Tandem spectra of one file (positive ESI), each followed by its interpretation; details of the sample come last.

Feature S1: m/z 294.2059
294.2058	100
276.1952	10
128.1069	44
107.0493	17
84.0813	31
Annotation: Likely formula C17H27NO3 ([M+H]+, ion C17H28NO3+). (p = 0.87). Collision energy 27.5.
Peak assignments: 84.0813: C5H10N+; 107.0493: C7H7O+; 128.1069: C7H14NO+; 276.1952: C17H26NO2+ (H2O lost); 294.2058: C17H28NO3+ (precursor)

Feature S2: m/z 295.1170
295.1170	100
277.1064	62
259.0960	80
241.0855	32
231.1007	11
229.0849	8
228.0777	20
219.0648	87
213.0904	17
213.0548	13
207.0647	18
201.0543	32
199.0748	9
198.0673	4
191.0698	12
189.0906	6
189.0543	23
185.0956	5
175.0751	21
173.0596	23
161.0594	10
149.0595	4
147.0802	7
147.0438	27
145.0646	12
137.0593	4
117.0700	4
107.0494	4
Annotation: Likely formula C15H18O6 ([M+H]+, ion C15H19O6+). (p = 0.98). Collision energy 27.5.
Peak assignments: 107.0494: C7H7O+; 117.0700: C9H9+; 137.0593: C8H9O2+; 145.0646: C10H9O+; 147.0438: C9H7O2+; 147.0802: C10H11O+; 149.0595: C9H9O2+; 161.0594: C10H9O2+; 173.0596: C11H9O2+; 175.0751: C11H11O2+; 185.0956: C13H13O+; 189.0543: C11H9O3+; 189.0906: C12H13O2+; 191.0698: C11H11O3+; 199.0748: C13H11O2+ (C2H8O4 lost); 201.0543: C12H9O3+ (C3H10O3 lost); 207.0647: C11H11O4+ (C4H8O2 lost); 213.0548: C13H9O3+ (C2H10O3 lost); 213.0904: C14H13O2+ (CH6O4 lost); 219.0648: C12H11O4+ (C3H8O2 lost); 228.0777: C14H12O3+•; 241.0855: C15H13O3+ (3 H2O lost); 259.0960: C15H15O4+ (2 H2O lost); 277.1064: C15H17O5+ (H2O lost); 295.1170: C15H19O6+ (precursor)

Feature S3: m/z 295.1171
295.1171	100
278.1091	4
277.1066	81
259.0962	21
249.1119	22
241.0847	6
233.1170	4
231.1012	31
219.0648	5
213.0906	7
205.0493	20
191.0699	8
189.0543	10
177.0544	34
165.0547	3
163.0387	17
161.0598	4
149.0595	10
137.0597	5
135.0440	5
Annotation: Likely formula C15H18O6 ([M+H]+, ion C15H19O6+). (p = 0.85). Collision energy 27.5.
Peak assignments: 135.0440: C8H7O2+; 137.0597: C8H9O2+; 149.0595: C9H9O2+; 161.0598: C10H9O2+; 163.0387: C9H7O3+; 165.0547: C9H9O3+; 177.0544: C10H9O3+; 189.0543: C11H9O3+; 191.0699: C11H11O3+; 205.0493: C11H9O4+ (C4H10O2 lost); 213.0906: C14H13O2+ (CH6O4 lost); 219.0648: C12H11O4+ (C3H8O2 lost); 231.1012: C14H15O3+ (CH2O2 + H2O lost); 233.1170: C14H17O3+ (CH2O3 lost); 249.1119: C14H17O4+ (CH2O2 lost); 259.0962: C15H15O4+ (2 H2O lost); 277.1066: C15H17O5+ (H2O lost); 295.1171: C15H19O6+ (precursor)

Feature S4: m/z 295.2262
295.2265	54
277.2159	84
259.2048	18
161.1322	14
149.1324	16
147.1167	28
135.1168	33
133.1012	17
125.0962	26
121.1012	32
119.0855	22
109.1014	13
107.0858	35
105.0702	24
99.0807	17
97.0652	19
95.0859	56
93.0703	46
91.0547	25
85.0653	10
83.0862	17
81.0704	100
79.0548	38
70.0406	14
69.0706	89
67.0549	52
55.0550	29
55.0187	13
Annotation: The ion is C18H31O3+. (p = 1.00). Collision energy 27.5.
Peak assignments: 55.0187: C3H3O+; 55.0550: C4H7+; 67.0549: C5H7+; 69.0706: C5H9+; 79.0548: C6H7+; 81.0704: C6H9+; 83.0862: C6H11+; 85.0653: C5H9O+; 91.0547: C7H7+; 93.0703: C7H9+; 95.0859: C7H11+; 97.0652: C6H9O+; 99.0807: C6H11O+; 105.0702: C8H9+; 107.0858: C8H11+; 109.1014: C8H13+; 119.0855: C9H11+; 121.1012: C9H13+; 125.0962: C8H13O+; 133.1012: C10H13+; 135.1168: C10H15+; 147.1167: C11H15+; 149.1324: C11H17+; 161.1322: C12H17+; 277.2159: C18H29O2+ (H2O lost); 295.2265: C18H31O3+ (precursor)

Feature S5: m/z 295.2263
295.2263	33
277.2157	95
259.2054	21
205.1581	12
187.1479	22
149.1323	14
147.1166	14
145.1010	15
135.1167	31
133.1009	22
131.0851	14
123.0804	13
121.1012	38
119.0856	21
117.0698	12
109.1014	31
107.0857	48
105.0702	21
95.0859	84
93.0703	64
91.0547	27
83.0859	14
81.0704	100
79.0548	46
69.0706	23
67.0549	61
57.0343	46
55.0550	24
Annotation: The ion is C18H31O3+. (p = 1.00). Collision energy 27.5.
Peak assignments: 55.0550: C4H7+; 57.0343: C3H5O+; 67.0549: C5H7+; 69.0706: C5H9+; 79.0548: C6H7+; 81.0704: C6H9+; 83.0859: C6H11+; 91.0547: C7H7+; 93.0703: C7H9+; 95.0859: C7H11+; 105.0702: C8H9+; 107.0857: C8H11+; 109.1014: C8H13+; 117.0698: C9H9+; 119.0856: C9H11+; 121.1012: C9H13+; 123.0804: C8H11O+; 131.0851: C10H11+; 133.1009: C10H13+; 135.1167: C10H15+; 145.1010: C11H13+; 147.1166: C11H15+; 149.1323: C11H17+; 205.1581: C14H21O+ (C4H10O2 lost); 259.2054: C18H27O+ (2 H2O lost); 277.2157: C18H29O2+ (H2O lost); 295.2263: C18H31O3+ (precursor)

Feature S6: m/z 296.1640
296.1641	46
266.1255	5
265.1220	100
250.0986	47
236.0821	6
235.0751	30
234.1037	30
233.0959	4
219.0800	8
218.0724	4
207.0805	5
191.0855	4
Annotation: The ion is C19H22NO2+. Likely class: Aporphines. (p = 1.00). Collision energy 27.5.
Peak assignments: 191.0855: C15H11+; 207.0805: C15H11O+ (C4H11NO lost); 219.0800: C16H11O+ (C3H11NO lost); 233.0959: C17H13O+ (C2H9NO lost); 234.1037: C17H14O+•; 250.0986: C17H14O2+•; 265.1220: C18H17O2+ (CH5N lost); 296.1641: C19H22NO2+ (precursor)

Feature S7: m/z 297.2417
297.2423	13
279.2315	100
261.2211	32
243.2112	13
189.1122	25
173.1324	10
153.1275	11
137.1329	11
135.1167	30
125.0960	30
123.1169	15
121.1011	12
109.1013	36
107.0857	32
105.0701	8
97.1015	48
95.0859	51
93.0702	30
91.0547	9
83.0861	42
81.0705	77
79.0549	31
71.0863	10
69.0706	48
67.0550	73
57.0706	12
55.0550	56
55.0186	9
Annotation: The ion is C18H33O3+. (p = 1.00). Collision energy 27.5.
Peak assignments: 55.0186: C3H3O+; 55.0550: C4H7+; 57.0706: C4H9+; 67.0550: C5H7+; 69.0706: C5H9+; 71.0863: C5H11+; 79.0549: C6H7+; 81.0705: C6H9+; 83.0861: C6H11+; 91.0547: C7H7+; 93.0702: C7H9+; 95.0859: C7H11+; 97.1015: C7H13+; 105.0701: C8H9+; 107.0857: C8H11+; 109.1013: C8H13+; 121.1011: C9H13+; 123.1169: C9H15+; 125.0960: C8H13O+; 135.1167: C10H15+; 137.1329: C10H17+; 153.1275: C10H17O+; 243.2112: C18H27+ (3 H2O lost); 261.2211: C18H29O+ (2 H2O lost); 279.2315: C18H31O2+ (H2O lost); 297.2423: C18H33O3+ (precursor)

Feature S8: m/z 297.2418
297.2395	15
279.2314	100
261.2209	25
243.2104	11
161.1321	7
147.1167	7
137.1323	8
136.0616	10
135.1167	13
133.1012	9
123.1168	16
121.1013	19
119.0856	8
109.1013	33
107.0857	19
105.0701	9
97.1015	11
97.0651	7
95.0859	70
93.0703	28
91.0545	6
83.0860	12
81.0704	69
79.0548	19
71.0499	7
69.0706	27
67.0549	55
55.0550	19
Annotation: The ion is C18H33O3+. (p = 1.00). Collision energy 27.5.
Peak assignments: 55.0550: C4H7+; 67.0549: C5H7+; 69.0706: C5H9+; 71.0499: C4H7O+; 79.0548: C6H7+; 81.0704: C6H9+; 83.0860: C6H11+; 91.0545: C7H7+; 93.0703: C7H9+; 95.0859: C7H11+; 97.0651: C6H9O+; 97.1015: C7H13+; 105.0701: C8H9+; 107.0857: C8H11+; 109.1013: C8H13+; 119.0856: C9H11+; 121.1013: C9H13+; 123.1168: C9H15+; 133.1012: C10H13+; 135.1167: C10H15+; 137.1323: C10H17+; 147.1167: C11H15+; 161.1321: C12H17+; 243.2104: C18H27+ (3 H2O lost); 261.2209: C18H29O+ (2 H2O lost); 279.2314: C18H31O2+ (H2O lost); 297.2395: C18H33O3+ (precursor)

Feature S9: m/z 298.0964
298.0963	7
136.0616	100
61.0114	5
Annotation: Level 2: 5'-methylthioadenosine | C11H15N5O3S | [M+H]+ | n1cnc2c(ncn2C2OC(CSC)C(O)C2O)c1N. Collision energy 27.5.
Peak assignments: 61.0114: C2H5S+; 136.0616: C5H6N5+ protonated adenine; 298.0963: C11H16N5O3S+ (precursor)

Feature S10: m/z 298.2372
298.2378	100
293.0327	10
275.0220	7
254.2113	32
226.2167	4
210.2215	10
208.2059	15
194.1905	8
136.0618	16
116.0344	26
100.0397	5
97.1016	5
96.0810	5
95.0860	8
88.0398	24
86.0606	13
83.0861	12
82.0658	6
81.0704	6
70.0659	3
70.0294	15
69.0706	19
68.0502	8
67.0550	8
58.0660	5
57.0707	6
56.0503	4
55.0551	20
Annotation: The ion is C17H32NO3+. (p = 0.97). Collision energy 27.5.
Peak assignments: 55.0551: C4H7+; 56.0503: C3H6N+; 57.0707: C4H9+; 58.0660: C3H8N+; 67.0550: C5H7+; 68.0502: C4H6N+; 69.0706: C5H9+; 70.0294: C3H4NO+; 70.0659: C4H8N+; 81.0704: C6H9+; 82.0658: C5H8N+; 83.0861: C6H11+; 86.0606: C4H8NO+; 88.0398: C3H6NO2+; 95.0860: C7H11+; 96.0810: C6H10N+; 97.1016: C7H13+; 100.0397: C4H6NO2+; 116.0344: C4H6NO3+; 194.1905: C13H24N+; 208.2059: C14H26N+ (C3H6O3 lost); 210.2215: C14H28N+ (C3H4O3 lost); 226.2167: C14H28NO+ (C3H4O2 lost); 254.2113: C15H28NO2+ (C2H4O lost); 298.2378: C17H32NO3+ (precursor)

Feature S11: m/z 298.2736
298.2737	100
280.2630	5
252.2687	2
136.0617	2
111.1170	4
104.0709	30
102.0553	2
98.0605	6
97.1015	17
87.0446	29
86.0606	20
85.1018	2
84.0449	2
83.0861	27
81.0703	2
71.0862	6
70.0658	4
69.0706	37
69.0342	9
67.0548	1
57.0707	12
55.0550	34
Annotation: Likely formula C18H35NO2 ([M+H]+, ion C18H36NO2+). (p = 0.91). Collision energy 27.5.
Peak assignments: 55.0550: C4H7+; 57.0707: C4H9+; 67.0548: C5H7+; 69.0342: C4H5O+; 69.0706: C5H9+; 70.0658: C4H8N+; 71.0862: C5H11+; 81.0703: C6H9+; 83.0861: C6H11+; 84.0449: C4H6NO+; 85.1018: C6H13+; 86.0606: C4H8NO+; 87.0446: C4H7O2+; 97.1015: C7H13+; 98.0605: C5H8NO+; 102.0553: C4H8NO2+; 104.0709: C4H10NO2+; 111.1170: C8H15+; 252.2687: C17H34N+ (CH2O2 lost); 280.2630: C18H34NO+ (H2O lost); 298.2737: C18H36NO2+ (precursor)
Candidates for C18H35NO2 [M+H]+, with the chance of each: CCCCCCCCCCCC=CCNCCCC(=O)O (in silico), p=0.20; other, p=0.80

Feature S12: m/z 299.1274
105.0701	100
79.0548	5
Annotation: Likely formula C18H18O4 ([M+H]+, ion C18H19O4+). (p = 0.93). Collision energy 27.5.
Peak assignments: 79.0548: C6H7+; 105.0701: C8H9+

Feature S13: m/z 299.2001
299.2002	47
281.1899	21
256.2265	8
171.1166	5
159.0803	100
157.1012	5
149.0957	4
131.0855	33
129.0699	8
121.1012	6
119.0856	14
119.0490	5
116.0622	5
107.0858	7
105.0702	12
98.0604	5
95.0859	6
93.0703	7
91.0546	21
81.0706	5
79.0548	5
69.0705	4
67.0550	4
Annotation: The ion is C20H27O2+. (p = 1.00). Collision energy 27.5.
Peak assignments: 67.0550: C5H7+; 69.0705: C5H9+; 79.0548: C6H7+; 81.0706: C6H9+; 91.0546: C7H7+; 93.0703: C7H9+; 95.0859: C7H11+; 105.0702: C8H9+; 107.0858: C8H11+; 119.0490: C8H7O+; 119.0856: C9H11+; 121.1012: C9H13+; 129.0699: C10H9+; 131.0855: C10H11+; 149.0957: C10H13O+; 157.1012: C12H13+; 159.0803: C11H11O+; 171.1166: C13H15+; 281.1899: C20H25O+ (H2O lost); 299.2002: C20H27O2+ (precursor)

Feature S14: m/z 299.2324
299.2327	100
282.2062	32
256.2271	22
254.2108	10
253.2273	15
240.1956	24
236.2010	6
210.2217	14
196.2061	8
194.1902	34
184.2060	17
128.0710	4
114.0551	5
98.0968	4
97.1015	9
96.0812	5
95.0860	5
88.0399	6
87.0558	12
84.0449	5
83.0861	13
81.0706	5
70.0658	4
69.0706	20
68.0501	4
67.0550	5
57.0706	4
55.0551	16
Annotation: Likely formula C16H30N2O3 ([M+H]+, ion C16H31N2O3+). Likely class: Carboxylic acids and derivatives. (p = 0.84). Collision energy 27.5.
Peak assignments: 55.0551: C4H7+; 57.0706: C4H9+; 67.0550: C5H7+; 68.0501: C4H6N+; 69.0706: C5H9+; 70.0658: C4H8N+; 81.0706: C6H9+; 83.0861: C6H11+; 84.0449: C4H6NO+; 87.0558: C3H7N2O+; 88.0399: C3H6NO2+; 95.0860: C7H11+; 96.0812: C6H10N+; 97.1015: C7H13+; 98.0968: C6H12N+; 114.0551: C5H8NO2+; 128.0710: C6H10NO2+; 184.2060: C12H26N+; 194.1902: C13H24N+; 196.2061: C13H26N+; 210.2217: C14H28N+ (C2H3NO3 lost); 236.2010: C15H26NO+ (CH5NO2 lost); 240.1956: C14H26NO2+ (C2H5NO lost); 253.2273: C15H29N2O+ (CH2O2 lost); 254.2108: C15H28NO2+ (CH3NO lost); 256.2271: C15H30NO2+ (HNCO lost); 282.2062: C16H28NO3+ (NH3 lost); 299.2327: C16H31N2O3+ (precursor)
Candidates, with the chance of each: CCC=CCCCCCCCCNC(CC(N)=O)C(=O)O as [M+H]+ (in silico), p=0.13; 4-amino-2-(2-hydroxydodecylamino)-4-oxobutanoic acid, CCCCCCCCCCC(O)CNC(CC(N)=O)C(=O)O as [M+H-H2O]+, p=0.09; CCCCCCCCC=CCNC(CCC(N)=O)C(=O)O as [M+H]+, p=0.04; other, p=0.74

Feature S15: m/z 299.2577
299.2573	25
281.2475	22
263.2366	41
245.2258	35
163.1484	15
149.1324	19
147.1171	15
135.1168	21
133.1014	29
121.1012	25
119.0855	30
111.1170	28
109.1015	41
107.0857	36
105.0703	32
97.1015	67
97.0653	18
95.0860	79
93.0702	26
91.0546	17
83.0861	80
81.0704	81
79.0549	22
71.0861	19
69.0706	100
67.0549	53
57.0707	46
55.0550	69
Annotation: The ion is C18H35O3+. (p = 1.00). Collision energy 27.5.
Peak assignments: 55.0550: C4H7+; 57.0707: C4H9+; 67.0549: C5H7+; 69.0706: C5H9+; 71.0861: C5H11+; 79.0549: C6H7+; 81.0704: C6H9+; 83.0861: C6H11+; 91.0546: C7H7+; 93.0702: C7H9+; 95.0860: C7H11+; 97.0653: C6H9O+; 97.1015: C7H13+; 105.0703: C8H9+; 107.0857: C8H11+; 109.1015: C8H13+; 111.1170: C8H15+; 119.0855: C9H11+; 121.1012: C9H13+; 133.1014: C10H13+; 135.1168: C10H15+; 147.1171: C11H15+; 149.1324: C11H17+; 163.1484: C12H19+; 245.2258: C18H29+ (3 H2O lost); 263.2366: C18H31O+ (2 H2O lost); 281.2475: C18H33O2+ (H2O lost); 299.2573: C18H35O3+ (precursor)

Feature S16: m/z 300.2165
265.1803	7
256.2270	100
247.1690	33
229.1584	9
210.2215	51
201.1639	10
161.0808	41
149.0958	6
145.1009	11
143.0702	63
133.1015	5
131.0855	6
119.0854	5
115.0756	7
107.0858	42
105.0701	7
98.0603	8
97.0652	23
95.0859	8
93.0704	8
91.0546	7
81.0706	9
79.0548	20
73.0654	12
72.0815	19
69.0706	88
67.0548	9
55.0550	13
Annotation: The ion is C16H30NO4+. (p = 0.99). Collision energy 27.5.
Peak assignments: 55.0550: C4H7+; 67.0548: C5H7+; 69.0706: C5H9+; 73.0654: C4H9O+; 79.0548: C6H7+; 81.0706: C6H9+; 91.0546: C7H7+; 93.0704: C7H9+; 95.0859: C7H11+; 97.0652: C6H9O+; 105.0701: C8H9+; 107.0858: C8H11+; 115.0756: C6H11O2+; 119.0854: C9H11+; 131.0855: C10H11+; 133.1015: C10H13+; 143.0702: C7H11O3+; 145.1009: C11H13+; 149.0958: C10H13O+; 161.0808: C7H13O4+; 201.1639: C15H21+ (CH9NO4 lost); 210.2215: C14H28N+ (C2H2O4 lost); 229.1584: C16H21O+ (H9NO3 lost); 247.1690: C16H23O2+ (2 H2O + NH3 lost); 256.2270: C15H30NO2+ (CO2 lost); 265.1803: C16H25O3+ (H2O + NH3 lost)

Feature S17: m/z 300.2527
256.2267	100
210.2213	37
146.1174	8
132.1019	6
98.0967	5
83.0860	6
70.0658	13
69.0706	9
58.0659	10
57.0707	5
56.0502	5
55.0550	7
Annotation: Likely formula C17H33NO3 ([M+H]+, ion C17H34NO3+). Likely class: Carboxylic acids and derivatives. (p = 0.92). Collision energy 27.5.
Peak assignments: 55.0550: C4H7+; 56.0502: C3H6N+; 57.0707: C4H9+; 58.0659: C3H8N+; 69.0706: C5H9+; 70.0658: C4H8N+; 83.0860: C6H11+; 98.0967: C6H12N+; 132.1019: C6H14NO2+; 146.1174: C7H16NO2+; 210.2213: C14H28N+ (C3H6O3 lost); 256.2267: C15H30NO2+ (C2H4O lost)
Candidates for C17H33NO3 [M+H]+, with the chance of each: CCCCCCCCCCC=CCNC(C(=O)O)C(C)O, p=0.46; other, p=0.54

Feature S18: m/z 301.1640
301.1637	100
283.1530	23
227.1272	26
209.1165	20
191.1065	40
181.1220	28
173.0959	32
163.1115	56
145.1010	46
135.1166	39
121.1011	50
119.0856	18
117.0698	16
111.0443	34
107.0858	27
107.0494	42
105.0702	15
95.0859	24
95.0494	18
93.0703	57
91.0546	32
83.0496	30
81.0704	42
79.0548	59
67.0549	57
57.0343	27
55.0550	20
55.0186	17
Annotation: Formula C15H24O6 ([M+H]+), rings plus double bonds: 4. No structure assigned. Collision energy 27.5.
Peak assignments: 55.0186: C3H3O+; 55.0550: C4H7+; 57.0343: C3H5O+; 67.0549: C5H7+; 79.0548: C6H7+; 81.0704: C6H9+; 83.0496: C5H7O+; 91.0546: C7H7+; 93.0703: C7H9+; 95.0494: C6H7O+; 95.0859: C7H11+; 105.0702: C8H9+; 107.0494: C7H7O+; 107.0858: C8H11+; 111.0443: C6H7O2+; 117.0698: C9H9+; 119.0856: C9H11+; 121.1011: C9H13+; 135.1166: C10H15+; 145.1010: C11H13+; 163.1115: C11H15O+; 173.0959: C12H13O+; 181.1220: C11H17O2+; 191.1065: C12H15O2+; 227.1272: C12H19O4+ (C3H6O2 lost); 301.1637: C15H25O6+ (precursor)

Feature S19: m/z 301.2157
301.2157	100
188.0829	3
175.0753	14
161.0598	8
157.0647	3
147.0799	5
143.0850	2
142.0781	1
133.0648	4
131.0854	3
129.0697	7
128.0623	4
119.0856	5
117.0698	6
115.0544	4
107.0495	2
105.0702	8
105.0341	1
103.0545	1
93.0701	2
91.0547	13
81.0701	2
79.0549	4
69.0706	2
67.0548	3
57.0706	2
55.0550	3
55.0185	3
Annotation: The ion is C20H29O2+. (p = 0.99). Collision energy 27.5.
Peak assignments: 55.0185: C3H3O+; 55.0550: C4H7+; 57.0706: C4H9+; 67.0548: C5H7+; 69.0706: C5H9+; 79.0549: C6H7+; 81.0701: C6H9+; 91.0547: C7H7+; 93.0701: C7H9+; 103.0545: C8H7+; 105.0341: C7H5O+; 105.0702: C8H9+; 107.0495: C7H7O+; 115.0544: C9H7+; 117.0698: C9H9+; 119.0856: C9H11+; 128.0623: C10H8+•; 129.0697: C10H9+; 131.0854: C10H11+; 133.0648: C9H9O+; 142.0781: C11H10+•; 143.0850: C11H11+; 147.0799: C10H11O+; 157.0647: C11H9O+; 161.0598: C10H9O2+; 175.0753: C11H11O2+; 188.0829: C12H12O2+•; 301.2157: C20H29O2+ (precursor)

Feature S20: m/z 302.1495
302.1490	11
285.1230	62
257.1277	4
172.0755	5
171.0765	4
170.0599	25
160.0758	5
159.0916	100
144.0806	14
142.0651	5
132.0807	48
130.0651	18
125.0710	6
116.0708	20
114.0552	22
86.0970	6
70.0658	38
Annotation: C16H19N3O3, [M+H]+: trp-pro or an isomer (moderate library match). NC(Cc1c[nH]c2ccccc12)C(=O)N1CCCC1C(=O)O. Compound class: Organic acids and derivatives > Carboxylic acids and derivatives. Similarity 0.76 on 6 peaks. Collision energy 27.5.
Peak assignments: 132.0807: C9H10N+; 144.0806: C10H10N+; 159.0916: C10H11N2+; 170.0599: C11H8NO+; 285.1230: C16H17N2O3+ (NH3 lost); 302.1490: C16H20N3O3+ (precursor)

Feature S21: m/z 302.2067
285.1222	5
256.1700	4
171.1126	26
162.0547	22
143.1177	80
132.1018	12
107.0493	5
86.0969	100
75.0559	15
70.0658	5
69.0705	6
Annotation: Likely formula C14H27N3O4 ([M+H]+, ion C14H28N3O4+). (p = 0.97). Collision energy 27.5.
Peak assignments: 69.0705: C5H9+; 70.0658: C4H8N+; 75.0559: C2H7N2O+; 86.0969: C5H12N+; 107.0493: C7H7O+; 132.1018: C6H14NO2+; 143.1177: C7H15N2O+; 162.0547: C9H8NO2+; 171.1126: C8H15N2O2+
Candidates for C14H27N3O4 [M+H]+, with the chance of each: Gly-Ile-Ile, CCC(C)C(NC(=O)C(NC(=O)CN)C(C)CC)C(=O)O, p=0.17; Gly-Leu-Ile, CCC(C)C(NC(=O)C(CC(C)C)NC(=O)CN)C(=O)O, p=0.05; Gly-Ile-Leu, CCC(C)C(NC(=O)CN)C(=O)NC(CC(C)C)C(=O)O, p=0.04; other, p=0.74

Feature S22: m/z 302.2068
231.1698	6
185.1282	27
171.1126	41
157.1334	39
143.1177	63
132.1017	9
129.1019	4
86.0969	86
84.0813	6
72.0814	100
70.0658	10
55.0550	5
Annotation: Likely formula C14H27N3O4 ([M+H]+, ion C14H28N3O4+). (p = 0.98). Collision energy 27.5.
Peak assignments: 55.0550: C4H7+; 70.0658: C4H8N+; 72.0814: C4H10N+; 84.0813: C5H10N+; 86.0969: C5H12N+; 129.1019: C6H13N2O+; 132.1017: C6H14NO2+; 143.1177: C7H15N2O+; 157.1334: C8H17N2O+; 171.1126: C8H15N2O2+; 185.1282: C9H17N2O2+; 231.1698: C11H23N2O3+ (C3H5NO lost)
Candidates for C14H27N3O4 [M+H]+, with the chance of each: Ala-Val-Ile, CCC(C)C(NC(=O)C(NC(=O)C(C)N)C(C)C)C(=O)O, p=0.18; Ala-Val-Leu, CC(C)CC(NC(=O)C(NC(=O)C(C)N)C(C)C)C(=O)O, p=0.12; other, p=0.70

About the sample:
Species named by the depositors: Coriandrum sativum
Acquired on: Q Exactive
Study: Reference metabolome of Coriandrum sativum, several tissues, redundant spectra removed
